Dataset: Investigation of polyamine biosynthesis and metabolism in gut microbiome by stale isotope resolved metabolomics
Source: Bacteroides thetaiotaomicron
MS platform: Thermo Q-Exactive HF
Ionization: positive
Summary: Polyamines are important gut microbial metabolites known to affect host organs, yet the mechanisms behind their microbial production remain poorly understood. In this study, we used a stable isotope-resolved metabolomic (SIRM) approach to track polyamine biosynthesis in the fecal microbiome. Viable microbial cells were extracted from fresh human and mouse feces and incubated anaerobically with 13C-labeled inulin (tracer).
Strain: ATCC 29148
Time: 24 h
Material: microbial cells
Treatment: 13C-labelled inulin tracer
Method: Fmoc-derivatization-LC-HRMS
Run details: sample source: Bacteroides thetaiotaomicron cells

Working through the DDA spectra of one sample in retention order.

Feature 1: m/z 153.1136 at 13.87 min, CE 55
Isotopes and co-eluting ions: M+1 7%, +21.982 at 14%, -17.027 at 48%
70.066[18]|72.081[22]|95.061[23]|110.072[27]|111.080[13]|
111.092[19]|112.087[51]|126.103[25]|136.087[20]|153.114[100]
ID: Composition C7H13N4+; not identified further.
Peak formulas, by exact mass: 70.066 C4H8N+ | 72.081 C4H10N+ | 95.061 C5H7N2+ | 110.072 C5H8N3+ | 111.092 C6H11N2+ | 112.087 C5H10N3+ | 126.103 C6H12N3+ | 136.087 C7H10N3+ | 153.114 precursor

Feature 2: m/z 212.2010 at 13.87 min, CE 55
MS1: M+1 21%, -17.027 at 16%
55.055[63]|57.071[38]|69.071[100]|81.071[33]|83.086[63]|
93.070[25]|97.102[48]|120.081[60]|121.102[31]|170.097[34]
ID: Composition C13H26NO+; not identified further.
Peak formulas, by exact mass: 55.055 C4H7+ | 57.071 C4H9+ | 69.071 C5H9+ | 81.071 C6H9+ | 83.086 C6H11+ | 93.070 C7H9+ | 97.102 C7H13+

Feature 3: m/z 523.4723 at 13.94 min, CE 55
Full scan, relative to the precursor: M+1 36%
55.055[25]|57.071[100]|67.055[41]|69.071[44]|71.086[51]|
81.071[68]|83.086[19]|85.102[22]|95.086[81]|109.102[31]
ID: Likely formula C33H64O5 ([M+H-H2O]+, ion C33H63O4+).
Peak formulas, by exact mass: 55.055 C4H7+ | 57.071 C4H9+ | 67.055 C5H7+ | 69.071 C5H9+ | 71.086 C5H11+ | 81.071 C6H9+ | 83.086 C6H11+ | 85.102 C6H13+ | 95.086 C7H11+ | 109.102 C8H13+

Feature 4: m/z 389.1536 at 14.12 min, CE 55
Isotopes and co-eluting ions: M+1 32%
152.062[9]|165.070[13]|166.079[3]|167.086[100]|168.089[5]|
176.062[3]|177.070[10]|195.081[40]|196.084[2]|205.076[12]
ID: Formula only (level 4): ion C28H21O2+; adduct uncertain.
Peak formulas, by exact mass: 165.070 C13H9+ | 167.086 C13H11+ | 177.070 C14H9+ | 195.081 C14H11O+

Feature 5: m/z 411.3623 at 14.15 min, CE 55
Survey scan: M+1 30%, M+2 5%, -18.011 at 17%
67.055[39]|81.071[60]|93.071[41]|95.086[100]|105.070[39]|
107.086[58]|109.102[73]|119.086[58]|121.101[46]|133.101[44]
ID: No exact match. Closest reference: Protopanaxadiol, CC(C)=CCCC(C)(O)C1CCC2(C)C1C(O)CC1C3(C)CCC(O)C(C)(C)C3CCC12C ([M+H-2H2O]+ 425.3778), shifted by -14.0157 (-CH2). 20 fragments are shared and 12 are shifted. Ion formula C29H47O+. The link is tentative.
Peak formulas, by exact mass: 67.055 C5H7+ | 81.071 C6H9+ | 93.071 C7H9+ | 95.086 C7H11+ | 105.070 C8H9+ | 107.086 C8H11+ | 109.102 C8H13+ | 119.086 C9H11+ | 121.101 C9H13+ | 133.101 C10H13+

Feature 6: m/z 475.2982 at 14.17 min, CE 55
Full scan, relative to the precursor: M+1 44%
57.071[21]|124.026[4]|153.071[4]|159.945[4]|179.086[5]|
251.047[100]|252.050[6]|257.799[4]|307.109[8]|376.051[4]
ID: Likely formula C28H43O4P ([M+H]+, ion C28H44O4P+). Class: Organic phosphoric acids and derivatives.
Chance of each structure for C28H43O4P [M+H]+: bis(2,4-ditert-butylphenyl) hydrogen phosphate, CC(C)(C)c1ccc(OP(=O)(O)Oc2ccc(C(C)(C)C)cc2C(C)(C)C)c(C(C)(C)C)c1, p=0.40 | CC(C)(C)CC(C)(C)c1ccc(OP(=O)(O)Oc2ccc(C(C)(C)CC(C)(C)C)cc2)cc1, p=0.12 | bis(2,6-ditert-butylphenyl) hydrogen phosphate, CC(C)(C)c1cccc(C(C)(C)C)c1OP(=O)(O)Oc1c(C(C)(C)C)cccc1C(C)(C)C, p=0.06 | bis(4-tert-butylphenyl) 2-ethylhexyl phosphate, CCCCC(CC)COP(=O)(Oc1ccc(C(C)(C)C)cc1)Oc1ccc(C(C)(C)C)cc1, p=0.04 | bis(3,5-ditert-butylphenyl) hydrogen phosphate, CC(C)(C)c1cc(OP(=O)(O)Oc2cc(C(C)(C)C)cc(C(C)(C)C)c2)cc(C(C)(C)C)c1, p=0.03 | none of these, p=0.35
Peak formulas, by exact mass: 57.071 C4H9+ | 179.086 C14H11+ | 251.047 C12H12O4P+

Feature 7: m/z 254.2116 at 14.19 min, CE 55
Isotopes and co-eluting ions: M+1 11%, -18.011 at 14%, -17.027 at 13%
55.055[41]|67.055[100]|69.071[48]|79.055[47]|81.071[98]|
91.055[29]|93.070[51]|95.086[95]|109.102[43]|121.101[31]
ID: Composition C15H28NO2+; not identified further.
Peak formulas, by exact mass: 55.055 C4H7+ | 67.055 C5H7+ | 69.071 C5H9+ | 79.055 C6H7+ | 81.071 C6H9+ | 91.055 C7H7+ | 93.070 C7H9+ | 95.086 C7H11+ | 109.102 C8H13+ | 121.101 C9H13+

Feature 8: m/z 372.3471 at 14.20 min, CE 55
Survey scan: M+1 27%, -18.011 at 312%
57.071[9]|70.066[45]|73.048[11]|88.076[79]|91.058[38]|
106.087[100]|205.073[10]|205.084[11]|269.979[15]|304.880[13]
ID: Likely formula C22H45NO3 ([M+H]+, ion C22H46NO3+).
Chance of each structure for C22H45NO3 [M+H]+: N,N-bis(2-hydroxyethyl)octadecanamide, CCCCCCCCCCCCCCCCCC(=O)N(CCO)CCO, p=0.49 | none of these, p=0.51
Peak formulas, by exact mass: 57.071 C4H9+ | 70.066 C4H8N+ | 88.076 C4H10NO+ | 106.087 C4H12NO2+
